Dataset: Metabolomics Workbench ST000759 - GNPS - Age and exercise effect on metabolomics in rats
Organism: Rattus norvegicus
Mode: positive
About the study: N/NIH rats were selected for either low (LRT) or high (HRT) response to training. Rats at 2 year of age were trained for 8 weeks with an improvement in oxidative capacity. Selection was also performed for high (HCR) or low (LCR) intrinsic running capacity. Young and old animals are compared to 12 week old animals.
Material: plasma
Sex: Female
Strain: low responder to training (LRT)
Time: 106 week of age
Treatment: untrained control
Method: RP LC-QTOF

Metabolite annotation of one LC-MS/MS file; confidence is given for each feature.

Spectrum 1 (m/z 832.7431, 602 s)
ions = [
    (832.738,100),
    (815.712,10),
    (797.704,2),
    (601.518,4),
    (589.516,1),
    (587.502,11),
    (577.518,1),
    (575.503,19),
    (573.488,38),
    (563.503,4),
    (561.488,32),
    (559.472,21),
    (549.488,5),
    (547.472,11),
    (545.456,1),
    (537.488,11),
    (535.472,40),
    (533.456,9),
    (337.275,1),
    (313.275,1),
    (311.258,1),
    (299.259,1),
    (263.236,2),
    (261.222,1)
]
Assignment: Lipid: TG 49:3 (C52H94O6, [M+NH4]+).
Peak formulas, by exact mass: 263.236 C18H31O+ | 533.456 C34H61O4+ | 535.472 C34H63O4+ | 537.488 C34H65O4+ | 547.472 C35H63O4+ | 549.488 C35H65O4+ | 559.472 C36H63O4+ | 561.488 C36H65O4+ | 563.503 C36H67O4+ | 573.488 C37H65O4+ | 575.503 C37H67O4+ | 587.502 C38H67O4+ | 601.518 C39H69O4+ | 797.704 C52H93O5+ loss of H2O + NH3 | 815.712 C52H95O6+ loss of NH3 | 832.738 precursor

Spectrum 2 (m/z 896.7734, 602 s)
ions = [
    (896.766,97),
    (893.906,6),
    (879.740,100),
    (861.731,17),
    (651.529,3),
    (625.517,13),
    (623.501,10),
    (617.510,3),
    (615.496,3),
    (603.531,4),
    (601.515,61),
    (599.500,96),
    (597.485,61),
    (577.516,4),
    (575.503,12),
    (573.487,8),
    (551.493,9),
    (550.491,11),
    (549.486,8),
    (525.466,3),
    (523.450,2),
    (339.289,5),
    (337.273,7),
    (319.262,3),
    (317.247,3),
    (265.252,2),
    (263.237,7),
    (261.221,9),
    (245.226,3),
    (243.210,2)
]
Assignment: [M+NH4]+ of TG 54:6, C57H98O6 (rule-based lipid annotation).
Peak formulas, by exact mass: 261.221 C18H29O+ | 263.237 C18H31O+ | 337.273 C21H37O3+ | 339.289 C21H39O3+ | 549.486 C35H65O4+ | 573.487 C37H65O4+ | 575.503 C37H67O4+ | 597.485 C39H65O4+ | 599.500 C39H67O4+ | 603.531 C39H71O4+ | 623.501 C41H67O4+ | 625.517 C41H69O4+ | 861.731 C57H97O5+ loss of H2O + NH3 | 879.740 C57H99O6+ loss of NH3 | 896.766 precursor

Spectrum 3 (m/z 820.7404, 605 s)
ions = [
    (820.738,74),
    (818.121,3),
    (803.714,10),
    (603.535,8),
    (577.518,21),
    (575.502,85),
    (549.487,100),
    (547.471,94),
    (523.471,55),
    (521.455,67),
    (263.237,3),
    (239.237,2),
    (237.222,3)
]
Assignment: [M+NH4]+ of TG 48:2, C51H94O6 (rule-based lipid annotation).
Peak formulas, by exact mass: 521.455 C33H61O4+ | 523.471 C33H63O4+ | 547.471 C35H63O4+ | 549.487 C35H65O4+ | 575.502 C37H67O4+ | 577.518 C37H69O4+ | 603.535 C39H71O4+ | 803.714 C51H95O6+ loss of NH3 | 820.738 precursor

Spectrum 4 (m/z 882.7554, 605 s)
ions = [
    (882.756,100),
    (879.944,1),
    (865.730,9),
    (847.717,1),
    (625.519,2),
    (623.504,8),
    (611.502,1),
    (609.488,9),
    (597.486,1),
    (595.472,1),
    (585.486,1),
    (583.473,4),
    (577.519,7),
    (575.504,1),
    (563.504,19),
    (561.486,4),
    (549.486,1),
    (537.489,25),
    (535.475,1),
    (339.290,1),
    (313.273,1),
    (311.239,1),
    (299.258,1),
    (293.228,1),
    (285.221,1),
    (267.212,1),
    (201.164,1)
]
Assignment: triacylglycerol; TG 53:6; C56H96O6; [M+NH4]+. Only the total of carbons and double bonds is known.
Peak formulas, by exact mass: 285.221 C20H29O+ | 299.258 C18H35O3+ | 311.239 C22H31O+ | 313.273 C19H37O3+ | 339.290 C21H39O3+ | 537.489 C34H65O4+ | 561.486 C36H65O4+ | 563.504 C36H67O4+ | 575.504 C37H67O4+ | 577.519 C37H69O4+ | 583.473 C38H63O4+ | 597.486 C39H65O4+ | 609.488 C40H65O4+ | 623.504 C41H67O4+ | 625.519 C41H69O4+ | 865.730 C56H97O6+ loss of NH3 | 882.756 precursor

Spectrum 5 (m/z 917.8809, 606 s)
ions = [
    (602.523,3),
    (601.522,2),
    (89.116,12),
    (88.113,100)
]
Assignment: Not annotated.

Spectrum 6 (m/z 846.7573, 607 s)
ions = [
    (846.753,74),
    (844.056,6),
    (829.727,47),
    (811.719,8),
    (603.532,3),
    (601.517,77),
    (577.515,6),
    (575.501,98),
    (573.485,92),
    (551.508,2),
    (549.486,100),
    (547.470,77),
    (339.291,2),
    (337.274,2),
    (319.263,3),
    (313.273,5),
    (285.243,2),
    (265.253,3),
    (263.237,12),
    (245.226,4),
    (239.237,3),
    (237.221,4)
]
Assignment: Lipid: TG 50:3 (C53H96O6, [M+NH4]+).
Peak formulas, by exact mass: 237.221 C16H29O+ | 263.237 C18H31O+ | 313.273 C19H37O3+ | 547.470 C35H63O4+ | 549.486 C35H65O4+ | 573.485 C37H65O4+ | 575.501 C37H67O4+ | 601.517 C39H69O4+ | 811.719 C53H95O5+ loss of H2O + NH3 | 829.727 C53H97O6+ loss of NH3 | 846.753 precursor

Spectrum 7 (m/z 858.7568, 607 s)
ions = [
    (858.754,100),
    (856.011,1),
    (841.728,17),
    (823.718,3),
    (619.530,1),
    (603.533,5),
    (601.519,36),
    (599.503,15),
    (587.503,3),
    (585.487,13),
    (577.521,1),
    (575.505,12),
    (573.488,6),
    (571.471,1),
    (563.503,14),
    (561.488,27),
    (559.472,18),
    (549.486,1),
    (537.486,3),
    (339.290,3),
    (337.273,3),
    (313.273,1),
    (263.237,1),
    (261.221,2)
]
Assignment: Lipid: TG 51:4 (C54H96O6, [M+NH4]+). Only the total of carbons and double bonds is known.
Peak formulas, by exact mass: 261.221 C18H29O+ | 337.273 C21H37O3+ | 339.290 C21H39O3+ | 537.486 C34H65O4+ | 559.472 C36H63O4+ | 561.488 C36H65O4+ | 563.503 C36H67O4+ | 573.488 C37H65O4+ | 575.505 C37H67O4+ | 585.487 C38H65O4+ | 587.503 C38H67O4+ | 599.503 C39H67O4+ | 601.519 C39H69O4+ | 603.533 C39H71O4+ | 823.718 C54H95O5+ loss of H2O + NH3 | 841.728 C54H97O6+ loss of NH3 | 858.754 precursor

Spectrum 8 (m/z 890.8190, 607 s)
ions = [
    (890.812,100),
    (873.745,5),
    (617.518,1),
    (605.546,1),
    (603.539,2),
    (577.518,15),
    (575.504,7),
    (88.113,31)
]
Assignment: Composition C56H108NO6+; not identified further. Likely class: Glycerolipids.
Peak formulas, by exact mass: 575.504 C37H67O4+ | 577.518 C37H69O4+ | 603.539 C39H71O4+ | 890.812 precursor

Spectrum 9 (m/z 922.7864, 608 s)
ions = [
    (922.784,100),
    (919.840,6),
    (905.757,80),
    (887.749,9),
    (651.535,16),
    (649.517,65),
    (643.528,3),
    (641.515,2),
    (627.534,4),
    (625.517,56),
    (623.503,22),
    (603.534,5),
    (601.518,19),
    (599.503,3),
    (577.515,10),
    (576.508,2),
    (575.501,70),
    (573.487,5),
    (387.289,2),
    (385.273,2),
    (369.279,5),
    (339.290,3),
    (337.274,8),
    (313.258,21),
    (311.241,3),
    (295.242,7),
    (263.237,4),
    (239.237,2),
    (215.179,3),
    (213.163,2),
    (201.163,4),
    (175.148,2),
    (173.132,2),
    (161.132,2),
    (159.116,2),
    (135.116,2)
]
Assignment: Level 3: TG 56:7 | C59H100O6 | [M+NH4]+.
Peak formulas, by exact mass: 201.163 C15H21+ | 215.179 C16H23+ | 263.237 C18H31O+ | 295.242 C22H31+ | 337.274 C21H37O3+ | 369.279 C25H37O2+ | 573.487 C37H65O4+ | 575.501 C37H67O4+ | 601.518 C39H69O4+ | 603.534 C39H71O4+ | 623.503 C41H67O4+ | 625.517 C41H69O4+ | 627.534 C41H71O4+ | 649.517 C43H69O4+ | 651.535 C43H71O4+ | 887.749 C59H99O5+ loss of H2O + NH3 | 905.757 C59H101O6+ loss of NH3 | 922.784 precursor

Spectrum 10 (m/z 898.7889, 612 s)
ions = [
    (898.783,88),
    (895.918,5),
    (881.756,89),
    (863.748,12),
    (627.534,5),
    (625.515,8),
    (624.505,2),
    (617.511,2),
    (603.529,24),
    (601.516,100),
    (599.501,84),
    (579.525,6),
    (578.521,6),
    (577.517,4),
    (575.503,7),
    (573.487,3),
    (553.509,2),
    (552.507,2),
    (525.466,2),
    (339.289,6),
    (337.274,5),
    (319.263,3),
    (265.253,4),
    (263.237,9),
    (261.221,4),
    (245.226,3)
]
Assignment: Lipid: TG 54:5 (C57H100O6, [M+NH4]+).
Peak formulas, by exact mass: 263.237 C18H31O+ | 337.274 C21H37O3+ | 339.289 C21H39O3+ | 575.503 C37H67O4+ | 577.517 C37H69O4+ | 599.501 C39H67O4+ | 601.516 C39H69O4+ | 627.534 C41H71O4+ | 863.748 C57H99O5+ loss of H2O + NH3 | 881.756 C57H101O6+ loss of NH3 | 898.783 precursor

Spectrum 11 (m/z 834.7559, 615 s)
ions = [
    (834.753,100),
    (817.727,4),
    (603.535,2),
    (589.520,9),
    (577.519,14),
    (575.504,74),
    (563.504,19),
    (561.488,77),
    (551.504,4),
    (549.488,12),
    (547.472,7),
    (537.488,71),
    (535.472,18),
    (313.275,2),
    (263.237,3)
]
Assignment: Level 3: TG 49:2 | C52H96O6 | [M+NH4]+. Only the total of carbons and double bonds is known.
Peak formulas, by exact mass: 535.472 C34H63O4+ | 537.488 C34H65O4+ | 547.472 C35H63O4+ | 549.488 C35H65O4+ | 551.504 C35H67O4+ | 561.488 C36H65O4+ | 563.504 C36H67O4+ | 575.504 C37H67O4+ | 577.519 C37H69O4+ | 589.520 C38H69O4+ | 817.727 C52H97O6+ loss of NH3 | 834.753 precursor

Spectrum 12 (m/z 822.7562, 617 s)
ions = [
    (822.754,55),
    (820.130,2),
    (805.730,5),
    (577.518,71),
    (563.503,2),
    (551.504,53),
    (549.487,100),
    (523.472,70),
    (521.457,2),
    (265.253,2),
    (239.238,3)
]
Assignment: Level 3: TG 48:1 | C51H96O6 | [M+NH4]+.
Peak formulas, by exact mass: 523.472 C33H63O4+ | 549.487 C35H65O4+ | 551.504 C35H67O4+ | 577.518 C37H69O4+ | 805.730 C51H97O6+ loss of NH3 | 822.754 precursor

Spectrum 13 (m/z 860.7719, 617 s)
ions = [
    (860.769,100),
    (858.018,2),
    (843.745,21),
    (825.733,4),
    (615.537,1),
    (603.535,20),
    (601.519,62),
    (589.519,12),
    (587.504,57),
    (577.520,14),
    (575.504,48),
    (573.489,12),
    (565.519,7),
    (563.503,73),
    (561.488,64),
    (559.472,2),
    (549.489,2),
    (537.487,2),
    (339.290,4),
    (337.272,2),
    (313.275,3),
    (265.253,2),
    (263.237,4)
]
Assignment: triacylglycerol; TG 51:3; C54H98O6; [M+NH4]+.
Peak formulas, by exact mass: 263.237 C18H31O+ | 339.290 C21H39O3+ | 561.488 C36H65O4+ | 563.503 C36H67O4+ | 565.519 C36H69O4+ | 573.489 C37H65O4+ | 575.504 C37H67O4+ | 577.520 C37H69O4+ | 587.504 C38H67O4+ | 589.519 C38H69O4+ | 601.519 C39H69O4+ | 603.535 C39H71O4+ | 825.733 C54H97O5+ loss of H2O + NH3 | 843.745 C54H99O6+ loss of NH3 | 860.769 precursor

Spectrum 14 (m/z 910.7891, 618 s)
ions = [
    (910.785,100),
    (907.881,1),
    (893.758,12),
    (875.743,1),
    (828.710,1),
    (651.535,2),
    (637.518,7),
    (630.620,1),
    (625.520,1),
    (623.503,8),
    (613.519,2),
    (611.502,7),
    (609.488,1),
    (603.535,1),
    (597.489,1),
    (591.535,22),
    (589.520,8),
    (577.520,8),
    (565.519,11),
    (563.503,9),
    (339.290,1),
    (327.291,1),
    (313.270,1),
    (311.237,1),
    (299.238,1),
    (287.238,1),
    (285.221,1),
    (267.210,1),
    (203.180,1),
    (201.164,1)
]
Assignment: Lipid: TG 55:6 (C58H100O6, [M+NH4]+).
Peak formulas, by exact mass: 201.164 C15H21+ | 267.210 C20H27+ | 285.221 C20H29O+ | 327.291 C20H39O3+ | 339.290 C21H39O3+ | 563.503 C36H67O4+ | 565.519 C36H69O4+ | 577.520 C37H69O4+ | 589.520 C38H69O4+ | 591.535 C38H71O4+ | 609.488 C40H65O4+ | 611.502 C40H67O4+ | 613.519 C40H69O4+ | 623.503 C41H67O4+ | 625.520 C41H69O4+ | 637.518 C42H69O4+ | 651.535 C43H71O4+ | 893.758 C58H101O6+ loss of NH3 | 910.785 precursor

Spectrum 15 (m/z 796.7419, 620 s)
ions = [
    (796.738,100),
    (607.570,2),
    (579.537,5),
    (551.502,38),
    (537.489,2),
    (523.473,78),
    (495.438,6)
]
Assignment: triacylglycerol; TG 46:0; C49H94O6; [M+NH4]+.
Peak formulas, by exact mass: 495.438 C31H59O4+ | 523.473 C33H63O4+ | 551.502 C35H67O4+ | 579.537 C37H71O4+ | 796.738 precursor

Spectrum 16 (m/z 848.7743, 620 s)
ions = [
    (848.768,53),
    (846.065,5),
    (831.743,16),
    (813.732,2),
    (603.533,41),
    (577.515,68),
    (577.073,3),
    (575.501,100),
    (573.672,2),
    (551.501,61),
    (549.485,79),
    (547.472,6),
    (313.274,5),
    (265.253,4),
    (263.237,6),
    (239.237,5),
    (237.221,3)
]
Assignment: [M+NH4]+ of TG 50:2, C53H98O6 (rule-based lipid annotation).
Peak formulas, by exact mass: 239.237 C16H31O+ | 263.237 C18H31O+ | 265.253 C18H33O+ | 313.274 C19H37O3+ | 547.472 C35H63O4+ | 549.485 C35H65O4+ | 551.501 C35H67O4+ | 575.501 C37H67O4+ | 603.533 C39H71O4+ | 831.743 C53H99O6+ loss of NH3 | 848.768 precursor

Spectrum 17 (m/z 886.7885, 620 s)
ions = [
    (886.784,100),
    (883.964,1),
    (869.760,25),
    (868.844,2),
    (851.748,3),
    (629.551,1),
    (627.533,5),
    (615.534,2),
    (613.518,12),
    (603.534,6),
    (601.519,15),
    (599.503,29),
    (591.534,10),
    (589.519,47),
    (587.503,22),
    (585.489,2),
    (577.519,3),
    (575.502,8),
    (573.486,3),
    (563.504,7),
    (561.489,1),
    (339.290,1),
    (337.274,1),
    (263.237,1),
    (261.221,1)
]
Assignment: Lipid: TG 53:4 (C56H100O6, [M+NH4]+).
Peak formulas, by exact mass: 563.504 C36H67O4+ | 573.486 C37H65O4+ | 575.502 C37H67O4+ | 577.519 C37H69O4+ | 585.489 C38H65O4+ | 587.503 C38H67O4+ | 589.519 C38H69O4+ | 591.534 C38H71O4+ | 599.503 C39H67O4+ | 601.519 C39H69O4+ | 603.534 C39H71O4+ | 613.518 C40H69O4+ | 627.533 C41H71O4+ | 851.748 C56H99O5+ loss of H2O + NH3 | 869.760 C56H101O6+ loss of NH3 | 886.784 precursor

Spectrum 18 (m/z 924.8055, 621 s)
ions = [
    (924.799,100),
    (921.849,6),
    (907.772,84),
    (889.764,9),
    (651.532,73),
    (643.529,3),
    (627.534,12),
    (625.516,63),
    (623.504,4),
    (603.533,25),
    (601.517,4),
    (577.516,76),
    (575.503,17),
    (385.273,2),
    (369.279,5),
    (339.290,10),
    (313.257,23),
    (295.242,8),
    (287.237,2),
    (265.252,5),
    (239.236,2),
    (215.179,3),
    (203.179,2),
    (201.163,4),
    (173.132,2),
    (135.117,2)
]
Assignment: triacylglycerol; TG 56:6; C59H102O6; [M+NH4]+. Only the total of carbons and double bonds is known.
Peak formulas, by exact mass: 201.163 C15H21+ | 265.252 C18H33O+ | 295.242 C22H31+ | 339.290 C21H39O3+ | 369.279 C25H37O2+ | 575.503 C37H67O4+ | 577.516 C37H69O4+ | 601.517 C39H69O4+ | 603.533 C39H71O4+ | 623.504 C41H67O4+ | 625.516 C41H69O4+ | 627.534 C41H71O4+ | 651.532 C43H71O4+ | 889.764 C59H101O5+ loss of H2O + NH3 | 907.772 C59H103O6+ loss of NH3 | 924.799 precursor
